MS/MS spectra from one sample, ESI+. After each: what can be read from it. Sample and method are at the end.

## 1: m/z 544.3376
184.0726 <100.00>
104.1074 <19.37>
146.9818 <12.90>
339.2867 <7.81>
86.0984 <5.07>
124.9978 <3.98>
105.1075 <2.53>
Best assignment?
The ion is C28H51NO7P+. Class: Glycerophospholipids. It comes off at 395 s.
Peak assignments: 104.1074 C5H14NO+; 339.2867 C21H39O3+

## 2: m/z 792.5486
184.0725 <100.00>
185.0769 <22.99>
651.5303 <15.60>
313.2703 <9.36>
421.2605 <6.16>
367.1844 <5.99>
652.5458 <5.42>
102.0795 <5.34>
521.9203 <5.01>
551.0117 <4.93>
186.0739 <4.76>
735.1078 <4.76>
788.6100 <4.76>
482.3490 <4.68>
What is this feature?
Precursor ion composition C45H79NO8P+; no structure assigned. It comes off at 474 s.

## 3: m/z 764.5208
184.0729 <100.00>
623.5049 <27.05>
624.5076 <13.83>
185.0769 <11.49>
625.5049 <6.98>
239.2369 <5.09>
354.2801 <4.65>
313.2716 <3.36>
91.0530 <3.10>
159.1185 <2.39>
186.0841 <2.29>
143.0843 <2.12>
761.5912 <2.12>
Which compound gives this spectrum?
The ion is C43H75NO8P+. Class: Glycerophospholipids. It comes off at 483 s.
Peak assignments: 239.2369 C16H31O+; 354.2801 C24H36NO+; 623.5049 C41H67O4+ (loss of C2H8NO4P); 624.5076 C37H71NO4P+ (loss of C6H4O4)

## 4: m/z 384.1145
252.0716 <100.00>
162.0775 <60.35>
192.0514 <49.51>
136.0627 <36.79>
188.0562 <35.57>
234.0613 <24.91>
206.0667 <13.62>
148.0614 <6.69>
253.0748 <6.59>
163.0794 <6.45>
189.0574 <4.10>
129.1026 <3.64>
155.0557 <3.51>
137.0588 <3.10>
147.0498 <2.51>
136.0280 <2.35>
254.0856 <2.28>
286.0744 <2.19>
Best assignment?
Putatively S-N6-succinyladenosine (C14H17N5O8, [M+H]+): O=C(O)CC(Nc1ncnc2c1ncn2C1OC(CO)C(O)C1O)C(=O)O. (Purine nucleosides). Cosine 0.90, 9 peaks. It comes off at 130 s.
Peak assignments: 136.0627 C7H8N2O+•; 148.0614 C6H6N5+; 162.0775 C7H8N5+; 188.0562 C8H6N5O+ (loss of C6H12O7); 192.0514 C7H6N5O2+ (loss of C7H12O6); 206.0667 C8H8N5O2+ (loss of C6H10O6); 252.0716 C9H10N5O4+ from *n1cnc2c(NC(CC(=O)O)C(=O)O)ncnc21

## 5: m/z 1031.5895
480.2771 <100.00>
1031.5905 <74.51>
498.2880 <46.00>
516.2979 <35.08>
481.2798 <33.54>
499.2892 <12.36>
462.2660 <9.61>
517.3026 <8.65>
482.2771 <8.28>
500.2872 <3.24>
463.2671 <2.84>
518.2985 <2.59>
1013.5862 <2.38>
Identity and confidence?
The ion is C52H91N2O14S2+. Class: Steroids and steroid derivatives. It comes off at 248 s.

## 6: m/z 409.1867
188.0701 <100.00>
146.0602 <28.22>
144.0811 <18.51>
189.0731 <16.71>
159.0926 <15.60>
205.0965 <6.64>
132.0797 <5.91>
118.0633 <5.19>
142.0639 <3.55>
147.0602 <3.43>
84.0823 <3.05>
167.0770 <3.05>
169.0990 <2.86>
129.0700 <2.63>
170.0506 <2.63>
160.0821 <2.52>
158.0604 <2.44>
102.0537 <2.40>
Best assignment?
The ion is C22H25N4O4+. Class: Indoles and derivatives. It comes off at 128 s.
Peak assignments: 132.0797 C9H10N+; 144.0811 C10H10N+; 146.0602 C9H8NO+; 188.0701 C11H10NO2+; 205.0965 C11H13N2O2+
Structure candidates for C11H12N2O2 [2M+H]+, most likely first: Tryptophan, NC(Cc1c[nH]c2ccccc12)C(=O)O, p=30%; something else, p=70%

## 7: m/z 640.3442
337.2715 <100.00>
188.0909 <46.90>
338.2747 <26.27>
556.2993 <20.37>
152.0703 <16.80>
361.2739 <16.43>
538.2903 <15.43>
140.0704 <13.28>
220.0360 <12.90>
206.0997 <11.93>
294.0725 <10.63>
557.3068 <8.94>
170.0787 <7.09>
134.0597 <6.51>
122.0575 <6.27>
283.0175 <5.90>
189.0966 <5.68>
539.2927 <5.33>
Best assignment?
Ion C29H55NO12P+, likely [M+H]+ of C29H54NO12P; structure open. Class: Glycerophospholipids. It comes off at 360 s.
Peak assignments: 134.0597 C8H8NO+; 140.0704 C7H10NO2+; 152.0703 C8H10NO2+; 188.0909 C8H14NO4+; 220.0360 C7H11NO5P+; 294.0725 C10H17NO7P+; 337.2715 C21H37O3+; 361.2739 C23H37O3+; 538.2903 C28H45NO7P+ (loss of CH10O5); 557.3068 C25H50O11P+ (loss of C4H5NO)
Structure candidates for C29H54NO12P [M+H]+, most likely first: CCCCCC=CCC=CCCCCCCCC(=O)OCC(O)COP(=O)(O)OCCNCC1(O)OCC(O)C(O)C1O, p=44%; CCCCCC=CCC=CCCCCCCCC(=O)OC(CO)COP(=O)(O)OCCNCC1(O)OCC(O)C(O)C1O, p=27%; Hexosyl LPE 18:2, CCCCCC=CCC=CCCCCCCCC(=O)OC(CO)COP(=O)(O)OCCNC1OC(CO)C(O)C(O)C1O, p=6%; something else, p=23%

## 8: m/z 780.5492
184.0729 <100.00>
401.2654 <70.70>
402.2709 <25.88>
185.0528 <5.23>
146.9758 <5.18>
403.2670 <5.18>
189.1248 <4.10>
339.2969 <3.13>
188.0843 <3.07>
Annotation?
Fragments are those of a phosphatidylcholine. Mass fits PC 36:5, C44H78NO8P, as [M+H]+. Sum composition; the individual chains are not resolved. It comes off at 454 s.

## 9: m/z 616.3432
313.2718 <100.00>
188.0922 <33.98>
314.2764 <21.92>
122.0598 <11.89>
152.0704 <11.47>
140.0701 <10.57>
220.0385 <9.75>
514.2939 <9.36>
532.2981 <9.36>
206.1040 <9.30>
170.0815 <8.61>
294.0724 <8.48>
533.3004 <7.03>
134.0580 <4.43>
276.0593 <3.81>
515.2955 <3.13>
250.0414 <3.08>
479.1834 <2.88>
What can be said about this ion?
Ion C27H55NO12P+, likely [M+H]+ of C27H54NO12P; structure open. Class: Glycerophospholipids. It comes off at 372 s.
Peak assignments: 122.0598 C7H8NO+; 140.0701 C7H10NO2+; 152.0704 C8H10NO2+; 170.0815 C8H12NO3+; 188.0922 C8H14NO4+; 294.0724 C10H17NO7P+; 313.2718 C19H37O3+; 514.2939 C26H45NO7P+ (loss of CH10O5)
Structure candidates for C27H54NO12P [M+H]+, most likely first: CCCCCCCCCCCCCCCC(=O)OCC(O)COP(=O)(O)OCCNCC1(O)OCC(O)C(O)C1O, p=23%; CCCCCCCCCCCCCCCC(=O)OC(CO)COP(=O)(O)OCCNCC1(O)OCC(O)C(O)C1O, p=9%; something else, p=68%

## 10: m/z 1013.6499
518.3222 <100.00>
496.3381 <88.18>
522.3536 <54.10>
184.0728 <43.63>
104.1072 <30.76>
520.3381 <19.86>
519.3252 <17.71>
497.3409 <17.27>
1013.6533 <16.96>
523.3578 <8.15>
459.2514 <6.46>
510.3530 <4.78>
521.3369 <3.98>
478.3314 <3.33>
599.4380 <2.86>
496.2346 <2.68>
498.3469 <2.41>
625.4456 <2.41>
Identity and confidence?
The ion is C48H100N2NaO14P2+. Class: Glycerophospholipids. It comes off at 390 s.
Peak assignments: 104.1072 C5H14NO+; 1013.6533 C48H100N2NaO14P2+ precursor

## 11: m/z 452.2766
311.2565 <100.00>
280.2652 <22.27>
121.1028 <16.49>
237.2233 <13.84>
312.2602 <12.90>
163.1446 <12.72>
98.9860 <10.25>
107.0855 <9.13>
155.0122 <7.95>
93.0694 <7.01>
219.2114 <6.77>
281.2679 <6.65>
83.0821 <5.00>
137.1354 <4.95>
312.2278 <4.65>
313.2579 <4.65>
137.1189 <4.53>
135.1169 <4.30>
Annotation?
LPE 16:1, C21H42NO7P, [M+H]+; lysophosphatidylethanolamine by its class-specific fragments. It comes off at 358 s.
Peak assignments: 93.0694 C7H9+; 107.0855 C8H11+; 135.1169 C10H15+; 219.2114 C16H27+; 311.2565 C19H35O3+ (loss of C2H8NO4P); 312.2278 C14H35NO4P+ (loss of C7H8O3)

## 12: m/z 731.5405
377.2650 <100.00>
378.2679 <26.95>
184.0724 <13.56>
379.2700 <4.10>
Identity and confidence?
The ion is C42H76NaO8+. It comes off at 457 s.
Peak assignments: 377.2650 C21H38NaO4+

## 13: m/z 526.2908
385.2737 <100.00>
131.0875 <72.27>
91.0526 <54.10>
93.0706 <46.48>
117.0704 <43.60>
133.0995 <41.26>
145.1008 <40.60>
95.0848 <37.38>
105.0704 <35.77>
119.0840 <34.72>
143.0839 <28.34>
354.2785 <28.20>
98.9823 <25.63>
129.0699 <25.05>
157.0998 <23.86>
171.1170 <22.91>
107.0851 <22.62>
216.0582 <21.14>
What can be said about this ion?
The ion is C27H45NO7P+. Class: Glycerophospholipids. It comes off at 372 s.
Peak assignments: 95.0848 C7H11+; 105.0704 C8H9+; 107.0851 C8H11+; 117.0704 C9H9+; 129.0699 C10H9+; 145.1008 C11H13+; 157.0998 C12H13+; 171.1170 C13H15+; 354.2785 C24H36NO+ (loss of C3H9O6P); 385.2737 C25H37O3+ (loss of C2H8NO4P)

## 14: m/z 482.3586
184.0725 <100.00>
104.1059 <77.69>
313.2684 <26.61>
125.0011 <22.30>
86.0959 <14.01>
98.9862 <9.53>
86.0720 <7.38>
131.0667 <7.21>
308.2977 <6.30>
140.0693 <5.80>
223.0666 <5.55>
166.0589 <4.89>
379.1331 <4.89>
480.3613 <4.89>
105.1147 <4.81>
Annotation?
Level 3: C24H52NO6P | [M+H]+ | LPC O-16:0 or isomer. The spectrum gives chain length, not branching or attachment site. Belongs to ether lysophosphatidylcholine. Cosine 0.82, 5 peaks. It comes off at 400 s.
Peak assignments: 86.0959 C5H12N+; 104.1059 C5H14NO+

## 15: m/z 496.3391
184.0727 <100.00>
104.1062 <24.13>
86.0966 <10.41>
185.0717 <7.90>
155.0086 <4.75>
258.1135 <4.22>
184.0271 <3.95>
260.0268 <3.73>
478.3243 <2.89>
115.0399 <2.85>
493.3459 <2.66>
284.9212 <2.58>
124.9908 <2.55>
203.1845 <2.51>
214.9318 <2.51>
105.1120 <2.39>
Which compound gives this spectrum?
Fragments are those of a lysophosphatidylcholine. Mass fits LPC 16:0, C24H50NO7P, as [M+H]+. It comes off at 413 s.
Peak assignments: 86.0966 C5H12N+; 104.1062 C5H14NO+

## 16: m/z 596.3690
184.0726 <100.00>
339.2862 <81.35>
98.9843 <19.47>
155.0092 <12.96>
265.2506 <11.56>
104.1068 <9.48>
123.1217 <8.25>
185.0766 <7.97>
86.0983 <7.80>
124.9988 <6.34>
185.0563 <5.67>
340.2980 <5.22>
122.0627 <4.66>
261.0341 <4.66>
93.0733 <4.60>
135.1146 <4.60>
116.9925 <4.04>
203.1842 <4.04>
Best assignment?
Lipid: LPC 24:6 (C32H54NO7P, [M+H]+). The chain is known only by its carbons and double bonds. It comes off at 395 s.
Peak assignments: 98.9843 H4O4P+; 104.1068 C5H14NO+; 124.9988 C2H6O4P+; 155.0092 C3H8O5P+; 185.0563 C5H14O5P+; 265.2506 C18H33O+; 339.2862 C21H39O3+; 340.2980 C24H38N+

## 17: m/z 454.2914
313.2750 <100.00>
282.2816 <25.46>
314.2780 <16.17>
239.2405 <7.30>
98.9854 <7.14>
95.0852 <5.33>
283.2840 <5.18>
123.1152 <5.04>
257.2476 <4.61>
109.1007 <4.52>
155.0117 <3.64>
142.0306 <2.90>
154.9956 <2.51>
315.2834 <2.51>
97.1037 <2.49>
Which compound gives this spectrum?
[M+H]+ of LPE 16:0, C21H44NO7P (rule-based lipid annotation). It comes off at 384 s.
Peak assignments: 95.0852 C7H11+; 109.1007 C8H13+; 257.2476 C16H33O2+ (loss of C5H12NO5P)

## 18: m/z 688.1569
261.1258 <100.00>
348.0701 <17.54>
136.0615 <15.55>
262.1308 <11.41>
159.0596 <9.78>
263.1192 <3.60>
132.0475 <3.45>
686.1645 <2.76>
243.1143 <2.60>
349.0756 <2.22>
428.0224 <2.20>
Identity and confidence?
[M+H]+ of C21H35N7O13P2S: 3'-Dephosphocoenzyme A, CC(C)(COP(=O)(O)OP(=O)(O)OCC1OC(n2cnc3c(N)ncnc32)C(O)C1O)C(O)C(=O)NCCC(=O)NCCS. Class: Purine nucleotides. It comes off at 132 s.
Peak assignments: 136.0615 C5H6N5+ protonated adenine
Structure candidates for C21H35N7O13P2S [M+H]+, most likely first: 3'-Dephosphocoenzyme A, CC(C)(COP(=O)(O)OP(=O)(O)OCC1OC(n2cnc3c(N)ncnc32)C(O)C1O)C(O)C(=O)NCCC(=O)NCCS, p=96%; something else, p=4%

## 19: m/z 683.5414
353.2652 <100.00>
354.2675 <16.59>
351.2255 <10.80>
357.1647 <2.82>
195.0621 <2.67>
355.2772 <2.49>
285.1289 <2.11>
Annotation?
The ion is C38H76NaO8+. It comes off at 480 s.
Peak assignments: 353.2652 C19H38NaO4+

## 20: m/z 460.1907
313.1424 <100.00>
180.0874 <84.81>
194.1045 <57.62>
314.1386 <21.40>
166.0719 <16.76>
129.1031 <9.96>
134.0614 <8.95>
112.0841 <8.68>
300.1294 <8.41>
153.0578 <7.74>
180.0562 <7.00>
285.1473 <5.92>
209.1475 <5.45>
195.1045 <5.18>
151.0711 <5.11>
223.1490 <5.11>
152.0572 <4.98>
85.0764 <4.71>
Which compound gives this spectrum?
[M+H]+ of C20H25N7O6: 5-methyltetrahydrofolic acid, CN1c2c(nc(N)[nH]c2=O)NCC1CNc1ccc(C(=O)NC(CCC(=O)O)C(=O)O)cc1. Class: Pteridines and derivatives. It comes off at 141 s.
Peak assignments: 85.0764 C4H9N2+; 151.0711 C4H11N2O4+; 166.0719 C6H8N5O+; 180.0874 C7H10N5O+ from *C1CNc2nc(N)[nH]c(=O)c2N1C; 194.1045 C10H14N2O2+•; 300.1294 C11H18N5O5+ (loss of C9H8N2O)
Structure candidates for C20H25N7O6 [M+H]+, most likely first: 5-methyltetrahydrofolic acid, CN1c2c(nc(N)[nH]c2=O)NCC1CNc1ccc(C(=O)NC(CCC(=O)O)C(=O)O)cc1, p=91%; something else, p=9%

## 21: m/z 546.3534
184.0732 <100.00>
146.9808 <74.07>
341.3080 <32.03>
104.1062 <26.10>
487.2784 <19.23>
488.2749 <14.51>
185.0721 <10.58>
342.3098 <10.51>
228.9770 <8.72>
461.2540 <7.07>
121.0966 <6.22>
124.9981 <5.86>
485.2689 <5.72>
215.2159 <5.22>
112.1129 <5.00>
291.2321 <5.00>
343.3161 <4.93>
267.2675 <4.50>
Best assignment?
The ion is C26H54NNaO7P+. Class: Glycerophospholipids. It comes off at 424 s.
Peak assignments: 104.1062 C5H14NO+; 146.9808 C2H5NaO4P+; 267.2675 C18H35O+; 291.2321 C19H31O2+; 341.3080 C24H39N+•; 487.2784 C23H45NaO7P+ (loss of C3H9N); 488.2749 C22H44NNaO7P+ (loss of C4H10)

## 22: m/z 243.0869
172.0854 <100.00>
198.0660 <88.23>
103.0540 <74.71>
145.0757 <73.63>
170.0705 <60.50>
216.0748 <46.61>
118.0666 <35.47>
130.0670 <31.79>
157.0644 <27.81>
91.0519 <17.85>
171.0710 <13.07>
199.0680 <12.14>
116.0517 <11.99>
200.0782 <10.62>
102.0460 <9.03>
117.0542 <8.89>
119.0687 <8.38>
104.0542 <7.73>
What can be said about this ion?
Putatively lumichrome (C12H10N4O2, [M+H]+): Cc1cc2nc3[nH]c(=O)[nH]c(=O)c3nc2cc1C. Class: Organoheterocyclic compounds / Pteridines and derivatives. It comes off at 219 s.
Peak assignments: 103.0540 C8H7+ (loss of C4H4N4O2); 145.0757 C9H9N2+ (loss of C3H2N2O2); 170.0705 C10H8N3+ (loss of C2H3NO2); 172.0854 C10H10N3+ (loss of C2HNO2); 198.0660 C11H8N3O+ (loss of CH3NO); 216.0748 C11H10N3O2+ (loss of HCN)

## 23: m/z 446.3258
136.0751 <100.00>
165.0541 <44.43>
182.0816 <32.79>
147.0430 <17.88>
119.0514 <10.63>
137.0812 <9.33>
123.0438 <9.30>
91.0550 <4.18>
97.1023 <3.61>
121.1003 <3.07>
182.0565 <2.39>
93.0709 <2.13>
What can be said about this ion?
The ion is C27H44NO4+. Class: Carboxylic acids and derivatives. It comes off at 464 s.
Peak assignments: 123.0438 C7H7O2+; 136.0751 C8H10NO+; 147.0430 C9H7O2+; 165.0541 C9H9O3+; 182.0816 C9H12NO3+

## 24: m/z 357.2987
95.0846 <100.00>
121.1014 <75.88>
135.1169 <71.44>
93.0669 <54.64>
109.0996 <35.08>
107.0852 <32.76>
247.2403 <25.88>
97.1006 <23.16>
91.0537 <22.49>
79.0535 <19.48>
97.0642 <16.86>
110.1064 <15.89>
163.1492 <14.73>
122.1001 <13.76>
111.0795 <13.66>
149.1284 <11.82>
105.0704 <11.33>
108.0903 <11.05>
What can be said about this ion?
[M+H]+ of C21H40O4. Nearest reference: MG 18:1; the fit is partial. (monoacylglycerol). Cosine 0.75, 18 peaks. It comes off at 488 s.
Peak assignments: 79.0535 C6H7+; 95.0846 C7H11+; 97.0642 C6H9O+; 97.1006 C7H13+; 107.0852 C8H11+; 111.0795 C7H11O+; 121.1014 C9H13+; 135.1169 C10H15+; 247.2403 C18H31+ (loss of C3H10O4)

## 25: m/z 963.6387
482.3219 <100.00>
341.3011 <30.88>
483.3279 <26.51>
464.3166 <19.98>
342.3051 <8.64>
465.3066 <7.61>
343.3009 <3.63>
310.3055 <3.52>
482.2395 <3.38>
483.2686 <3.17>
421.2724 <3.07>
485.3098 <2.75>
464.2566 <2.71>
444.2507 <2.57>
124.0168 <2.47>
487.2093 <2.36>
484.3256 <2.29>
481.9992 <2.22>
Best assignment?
The ion is C46H97N2O14P2+. Class: Glycerophospholipids. It comes off at 421 s.
Peak assignments: 482.3219 C23H49NO7P+

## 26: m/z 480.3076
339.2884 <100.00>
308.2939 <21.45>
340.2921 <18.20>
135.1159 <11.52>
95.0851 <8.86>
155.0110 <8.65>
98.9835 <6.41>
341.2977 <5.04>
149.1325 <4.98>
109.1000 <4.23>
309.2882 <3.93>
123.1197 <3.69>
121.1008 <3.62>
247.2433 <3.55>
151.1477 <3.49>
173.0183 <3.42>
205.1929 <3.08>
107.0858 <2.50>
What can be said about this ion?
[M+H]+ of LPE 18:1, C23H46NO7P (rule-based lipid annotation). It comes off at 393 s.
Peak assignments: 95.0851 C7H11+; 98.9835 H4O4P+; 109.1000 C8H13+; 135.1159 C10H15+; 149.1325 C11H17+; 308.2939 C20H38NO+ (loss of C3H9O6P); 339.2884 C21H39O3+ (loss of C2H8NO4P)

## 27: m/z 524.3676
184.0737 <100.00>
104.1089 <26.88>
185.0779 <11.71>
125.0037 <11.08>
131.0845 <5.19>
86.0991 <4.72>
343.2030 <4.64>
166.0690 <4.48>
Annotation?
LPC 18:0, C26H54NO7P, [M+H]+ (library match). Ambiguous: LPC 18:0 or its isomer PC O-18:0 fits too. (lysophosphatidylcholine). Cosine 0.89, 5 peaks. It comes off at 481 s.

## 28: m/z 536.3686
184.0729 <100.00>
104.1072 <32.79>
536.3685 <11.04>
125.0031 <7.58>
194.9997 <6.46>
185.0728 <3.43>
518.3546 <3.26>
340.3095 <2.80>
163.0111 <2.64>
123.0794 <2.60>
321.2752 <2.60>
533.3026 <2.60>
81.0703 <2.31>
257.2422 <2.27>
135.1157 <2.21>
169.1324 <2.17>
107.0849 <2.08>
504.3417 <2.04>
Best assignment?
Level 3: LPC 19:1 | C27H54NO7P | [M+H]+. It comes off at 416 s.
Peak assignments: 104.1072 C5H14NO+; 536.3685 C27H55NO7P+ precursor

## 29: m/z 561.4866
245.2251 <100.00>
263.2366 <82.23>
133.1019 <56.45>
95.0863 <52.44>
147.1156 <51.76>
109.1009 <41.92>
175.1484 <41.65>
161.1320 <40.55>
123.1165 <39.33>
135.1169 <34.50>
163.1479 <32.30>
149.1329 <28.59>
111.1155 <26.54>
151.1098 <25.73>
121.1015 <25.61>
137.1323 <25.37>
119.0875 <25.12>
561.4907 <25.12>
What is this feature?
The ion is C36H65O4+. Class: Fatty Acyls. It comes off at 487 s.
Peak assignments: 109.1009 C8H13+; 111.1155 C8H15+; 121.1015 C9H13+; 123.1165 C9H15+; 135.1169 C10H15+; 137.1323 C10H17+; 147.1156 C11H15+; 149.1329 C11H17+; 161.1320 C12H17+; 163.1479 C12H19+; 175.1484 C13H19+; 245.2251 C18H29+; 263.2366 C18H31O+; 561.4907 C36H65O4+ precursor

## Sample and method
Organism: Mus musculus
Instrument: maXis
Treatment: antibiotics and bile acid gavage
Material: liver
Title: Antibiotic Mice Liver data
Keywords: Antibiotics, Gavage, Bile acids
Accession: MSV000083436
